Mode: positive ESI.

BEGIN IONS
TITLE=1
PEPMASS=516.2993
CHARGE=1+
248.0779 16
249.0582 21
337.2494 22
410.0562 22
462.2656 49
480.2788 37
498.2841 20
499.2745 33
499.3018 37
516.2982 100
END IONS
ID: The ion is C26H46NO7S+. Class: Steroids and steroid derivatives. Observed at 21 s.
Chance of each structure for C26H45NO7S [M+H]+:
23% taurohyocholic acid, CC(CCC(=O)NCCS(=O)(=O)O)C1CCC2C3C(O)C(O)C4CC(O)CCC4(C)C3CCC12C
13% CC(CCC(=O)NCCS(=O)(=O)O)C1CCC2C3(O)CCC4CC(O)CCC4(C)C3CC(O)C12C
5% CC(CCC(=O)NCCS(=O)(=O)O)C1CCC2C3CC(O)C4CC(O)CCC4(C)C3CC(O)C12C
59% none of these
Fragment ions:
248.0779: C9H14NO7+
249.0582: C13H13O3S+
480.2788: C26H42NO5S+ (loss of 2 H2O)
499.2745: C26H43O7S+ (loss of NH3)
516.2982: C26H46NO7S+ precursor

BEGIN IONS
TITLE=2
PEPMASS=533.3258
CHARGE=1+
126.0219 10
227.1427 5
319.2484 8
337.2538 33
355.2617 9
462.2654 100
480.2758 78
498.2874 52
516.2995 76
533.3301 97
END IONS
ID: [M+NH4]+ of Taurocholic acid (C26H45NO7S); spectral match. CC12CCC(O)CC1CC(O)C1C2CC(O)C2(C)C(C(C)CCC(O)=NCCS(=O)(=O)O)CCC12. Observed at 21 s.
Fragment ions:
126.0219: C2H8NO3S+
227.1427: C16H19O+
319.2484: C17H35O5+
516.2995: C26H46NO7S+ (loss of NH3)
533.3301: C26H49N2O7S+ precursor

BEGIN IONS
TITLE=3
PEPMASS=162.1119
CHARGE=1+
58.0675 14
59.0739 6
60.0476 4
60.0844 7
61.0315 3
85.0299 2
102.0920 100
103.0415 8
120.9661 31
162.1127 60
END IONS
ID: The ion is C7H16NO3+. Observed at 23 s.
Fragment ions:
102.0920: C5H12NO+ (loss of C2H4O2)
162.1127: C7H16NO3+ precursor

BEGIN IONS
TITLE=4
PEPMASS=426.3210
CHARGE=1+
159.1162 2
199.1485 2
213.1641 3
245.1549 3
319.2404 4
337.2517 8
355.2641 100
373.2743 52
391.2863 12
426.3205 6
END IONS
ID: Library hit: cholic acid; C24H40O5; [M+NH4]+; CC(CCC(=O)O)C1CCC2C3C(O)CC4CC(O)CCC4(C)C3CC(O)C12C. Belongs to Lipids and lipid-like molecules / Steroids and steroid derivatives. Observed at 26 s.
Fragment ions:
159.1162: C12H15+
199.1485: C15H19+
213.1641: C16H21+
337.2517: C24H33O+ (loss of H11NO4)
355.2641: C24H35O2+ (loss of H9NO3)
373.2743: C24H37O3+ (loss of 2 H2O + NH3)
391.2863: C24H39O4+ (loss of H2O + NH3)
426.3205: C24H44NO5+ precursor

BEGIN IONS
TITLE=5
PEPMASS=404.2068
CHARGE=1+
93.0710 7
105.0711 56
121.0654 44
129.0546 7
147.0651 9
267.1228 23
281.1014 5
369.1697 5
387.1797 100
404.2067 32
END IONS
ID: Likely formula C22H26O6 ([M+NH4]+, ion C22H30NO6+). Observed at 28 s.
Chance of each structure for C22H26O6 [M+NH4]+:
47% Cc1ccc(C2OC3COC(c4ccc(C)cc4)OC3C(C(O)CO)O2)cc1
6% Cc1cccc(C2OC3COC(c4cccc(C)c4)OC3C(C(O)CO)O2)c1
5% Cc1ccccc1C1OC2COC(c3ccccc3C)OC2C(C(O)CO)O1
4% Cc1ccc(C2OCC(C3OC(c4ccc(C)cc4)OC3C(O)CO)O2)cc1
38% none of these
Fragment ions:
93.0710: C7H9+
105.0711: C8H9+
121.0654: C8H9O+
129.0546: C6H9O3+
147.0651: C6H11O4+
267.1228: C14H19O5+
281.1014: C14H17O6+
369.1697: C22H25O5+ (loss of H2O + NH3)
387.1797: C22H27O6+ (loss of NH3)
404.2067: C22H30NO6+ precursor

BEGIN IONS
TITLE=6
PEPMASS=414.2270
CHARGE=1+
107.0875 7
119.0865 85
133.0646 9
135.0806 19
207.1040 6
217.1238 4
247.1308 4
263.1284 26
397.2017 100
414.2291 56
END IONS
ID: The ion is C24H32NO5+. Observed at 51 s.
Fragment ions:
119.0865: C9H11+
133.0646: C9H9O+
135.0806: C9H11O+
263.1284: C15H19O4+
397.2017: C24H29O5+ (loss of NH3)
414.2291: C24H32NO5+ precursor

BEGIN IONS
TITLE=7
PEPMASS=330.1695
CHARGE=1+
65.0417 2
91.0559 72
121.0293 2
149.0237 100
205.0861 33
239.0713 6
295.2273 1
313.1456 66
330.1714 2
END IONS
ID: Benzyl butyl phthalate, CCCCOC(=O)c1ccccc1C(=O)OCc1ccccc1 or a close isomer (C19H20O4, [M+NH4]+). Observed at 58 s.
Chance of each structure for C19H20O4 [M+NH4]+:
99% Benzyl butyl phthalate, CCCCOC(=O)c1ccccc1C(=O)OCc1ccccc1
1% none of these
Fragment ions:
149.0237: C8H5O3+
205.0861: C12H13O3+
313.1456: C19H21O4+ (loss of NH3)
330.1714: C19H24NO4+ precursor

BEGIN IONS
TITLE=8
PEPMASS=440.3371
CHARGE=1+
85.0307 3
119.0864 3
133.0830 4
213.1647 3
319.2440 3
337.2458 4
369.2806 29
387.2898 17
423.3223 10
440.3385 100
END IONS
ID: The ion is C25H46NO5+. Class: Steroids and steroid derivatives. Observed at 61 s.
Chance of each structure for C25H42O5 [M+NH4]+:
15% CC(CC(C)C1CCC2C3C(O)CC4CC(O)CCC4(C)C3CC(O)C12C)C(=O)O
14% Cholic Acid, Methyl Ester, COC(=O)CCC(C)C1CCC2C3C(O)CC4CC(O)CCC4(C)C3CC(O)C12C
12% 7-Methyl-cholic acid, CC(CCC(=O)O)C1CCC2C3C(CC(O)C12C)C1(C)CCC(O)CC1CC3(C)O
11% CC(CCC(=O)O)C1CCC2C1(C)C(O)CC1C3(C)CCC(O)CC3CC(O)C12C
8% Homocholic acid, CC(CCCC(=O)O)C1CCC2C3C(O)CC4CC(O)CCC4(C)C3CC(O)C12C
40% none of these
Fragment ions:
119.0864: C9H11+
213.1647: C16H21+
369.2806: C25H37O2+ (loss of H9NO3)
387.2898: C25H39O3+ (loss of 2 H2O + NH3)
440.3385: C25H46NO5+ precursor

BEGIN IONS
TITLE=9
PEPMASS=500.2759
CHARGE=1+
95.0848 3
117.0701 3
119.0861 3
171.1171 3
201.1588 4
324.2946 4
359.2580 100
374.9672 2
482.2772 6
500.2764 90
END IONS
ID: [M+H]+ of LPE 20:5, C25H42NO7P (rule-based lipid annotation). Double-bond position and branching are not determined. Observed at 62 s.
Fragment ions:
359.2580: C23H35O3+
500.2764: C25H43NO7P+ precursor

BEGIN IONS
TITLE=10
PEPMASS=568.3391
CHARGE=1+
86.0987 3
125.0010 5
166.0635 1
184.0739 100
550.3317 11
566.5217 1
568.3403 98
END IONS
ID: LPC 22:6, C30H50NO7P, [M+H]+ (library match). Class: lysophosphatidylcholine. Observed at 67 s.
Fragment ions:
125.0010: C2H6O4P+
166.0635: C5H13NO3P+
184.0739: C5H15NO4P+
550.3317: C30H49NO6P+ (loss of H2O)
568.3403: C30H51NO7P+ precursor

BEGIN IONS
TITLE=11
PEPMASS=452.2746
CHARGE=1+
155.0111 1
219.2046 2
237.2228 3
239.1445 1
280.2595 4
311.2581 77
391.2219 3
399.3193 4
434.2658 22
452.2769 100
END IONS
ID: lysophosphatidylethanolamine; LPE 16:1; C21H42NO7P; [M+H]+. The chain is known only by its carbons and double bonds. Observed at 71 s.
Fragment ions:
311.2581: C19H35O3+
434.2658: C21H41NO6P+ (loss of H2O)
452.2769: C21H43NO7P+ precursor

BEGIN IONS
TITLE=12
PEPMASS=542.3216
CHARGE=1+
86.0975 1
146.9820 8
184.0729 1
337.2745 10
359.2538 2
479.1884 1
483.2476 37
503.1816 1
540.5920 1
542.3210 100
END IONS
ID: Likely formula C26H50NO7P ([M+Na]+, ion C26H50NNaO7P+). Class: Glycerophospholipids. Observed at 77 s.
Fragment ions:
146.9820: C2H5NaO4P+
337.2745: C21H37O3+
483.2476: C23H41NaO7P+ (loss of C3H9N)
542.3210: C26H50NNaO7P+ precursor

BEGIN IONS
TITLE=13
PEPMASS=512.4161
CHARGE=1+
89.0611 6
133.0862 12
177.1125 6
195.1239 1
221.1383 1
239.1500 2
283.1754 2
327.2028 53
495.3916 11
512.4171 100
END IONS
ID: Likely formula C26H54O8 ([M+NH4]+, ion C26H58NO8+). Observed at 97 s.
Chance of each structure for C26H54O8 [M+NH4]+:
14% Dodecylheptaglycol, CCCCCCCCCCCCOCCOCCOCCOCCOCCOCCOCCO
7% CCCCCCCCCCC(C)OCCOCCOCCOCCOCCOCCOCCO (in silico)
6% CCCCCCCC(CCCC)OCCOCCOCCOCCOCCOCCOCCO
73% none of these
Fragment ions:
133.0862: C6H13O3+
177.1125: C8H17O4+
327.2028: C14H31O8+
495.3916: C26H55O8+ (loss of NH3)
512.4171: C26H58NO8+ precursor

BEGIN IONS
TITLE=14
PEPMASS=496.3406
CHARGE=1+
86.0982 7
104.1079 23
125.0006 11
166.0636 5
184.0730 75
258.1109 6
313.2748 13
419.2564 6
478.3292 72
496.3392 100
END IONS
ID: LPC 16:0, C24H50NO7P, [M+H]+; lysophosphatidylcholine by its class-specific fragments. Observed at 100 s.
Fragment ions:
104.1079: C5H14NO+
125.0006: C2H6O4P+
166.0636: C5H13NO3P+
184.0730: C5H15NO4P+
258.1109: C8H21NO6P+
313.2748: C19H37O3+
419.2564: C21H40O6P+ (loss of C3H11NO)
478.3292: C24H49NO6P+ (loss of H2O)
496.3392: C24H51NO7P+ precursor

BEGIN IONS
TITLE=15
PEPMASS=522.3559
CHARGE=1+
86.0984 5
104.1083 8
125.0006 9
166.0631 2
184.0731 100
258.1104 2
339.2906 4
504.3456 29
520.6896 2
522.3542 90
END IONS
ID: Lipid: LPC 18:1 (C26H52NO7P, [M+H]+). Observed at 105 s.
Fragment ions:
125.0006: C2H6O4P+
184.0731: C5H15NO4P+
504.3456: C26H51NO6P+ (loss of H2O)
522.3542: C26H53NO7P+ precursor

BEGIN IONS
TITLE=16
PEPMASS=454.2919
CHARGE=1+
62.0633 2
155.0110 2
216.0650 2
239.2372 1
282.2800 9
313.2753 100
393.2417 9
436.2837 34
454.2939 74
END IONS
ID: Fragments are those of a lysophosphatidylethanolamine. Mass fits LPE 16:0, C21H44NO7P, as [M+H]+. Observed at 107 s.
Fragment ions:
282.2800: C18H36NO+
313.2753: C19H37O3+
393.2417: C19H38O6P+ (loss of C2H7NO)
436.2837: C21H43NO6P+ (loss of H2O)
454.2939: C21H45NO7P+ precursor

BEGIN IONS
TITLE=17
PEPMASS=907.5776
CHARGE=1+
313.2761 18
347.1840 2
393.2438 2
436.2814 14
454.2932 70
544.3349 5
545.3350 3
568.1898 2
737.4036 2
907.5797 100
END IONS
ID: The ion is C42H89N2O14P2+. Class: Glycerophospholipids. Observed at 108 s.
Fragment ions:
436.2814: C21H43NO6P+
454.2932: C21H45NO7P+
545.3350: C25H55O8P2+
907.5797: C42H89N2O14P2+ precursor

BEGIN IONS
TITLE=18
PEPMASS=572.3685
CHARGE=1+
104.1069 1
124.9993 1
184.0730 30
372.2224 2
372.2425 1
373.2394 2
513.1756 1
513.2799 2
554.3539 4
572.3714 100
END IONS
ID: Level 3: LPC 22:4 | C30H54NO7P | [M+H]+. Observed at 109 s.
Fragment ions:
184.0730: C5H15NO4P+
572.3714: C30H55NO7P+ precursor

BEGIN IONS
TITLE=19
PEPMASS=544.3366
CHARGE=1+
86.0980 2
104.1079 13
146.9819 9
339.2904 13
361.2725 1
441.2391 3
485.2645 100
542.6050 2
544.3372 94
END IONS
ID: Likely formula C26H52NO7P ([M+Na]+, ion C26H52NNaO7P+). Class: Glycerophospholipids. Observed at 112 s.
Fragment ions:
104.1079: C5H14NO+
146.9819: C2H5NaO4P+
339.2904: C21H39O3+
485.2645: C23H43NaO7P+ (loss of C3H9N)
544.3372: C26H52NNaO7P+ precursor

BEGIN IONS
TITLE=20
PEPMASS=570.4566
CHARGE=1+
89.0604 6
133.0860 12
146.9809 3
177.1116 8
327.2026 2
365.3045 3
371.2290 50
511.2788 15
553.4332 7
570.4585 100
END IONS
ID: Likely formula C29H60O9 ([M+NH4]+, ion C29H64NO9+). Observed at 113 s.
Chance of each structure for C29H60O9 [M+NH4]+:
23% CCCCCCCCCCCC(C)OCCOCCOCCOCCOCCOCCOCCOCCO
6% CCCCCCCCCCCCCOCCOCCOCCOCCOCCOCCOCCOCCO
3% CCCCCCC(CCCCCC)OCCOCCOCCOCCOCCOCCOCCOCCO (in silico)
68% none of these
Fragment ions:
89.0604: C4H9O2+
133.0860: C6H13O3+
177.1116: C8H17O4+
371.2290: C16H35O9+
553.4332: C29H61O9+ (loss of NH3)
570.4585: C29H64NO9+ precursor

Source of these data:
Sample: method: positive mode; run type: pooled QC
Title: Metabolomics Workbench ST000674 - GNPS - Bmal1-ethanol based diet and liver injury
Accession: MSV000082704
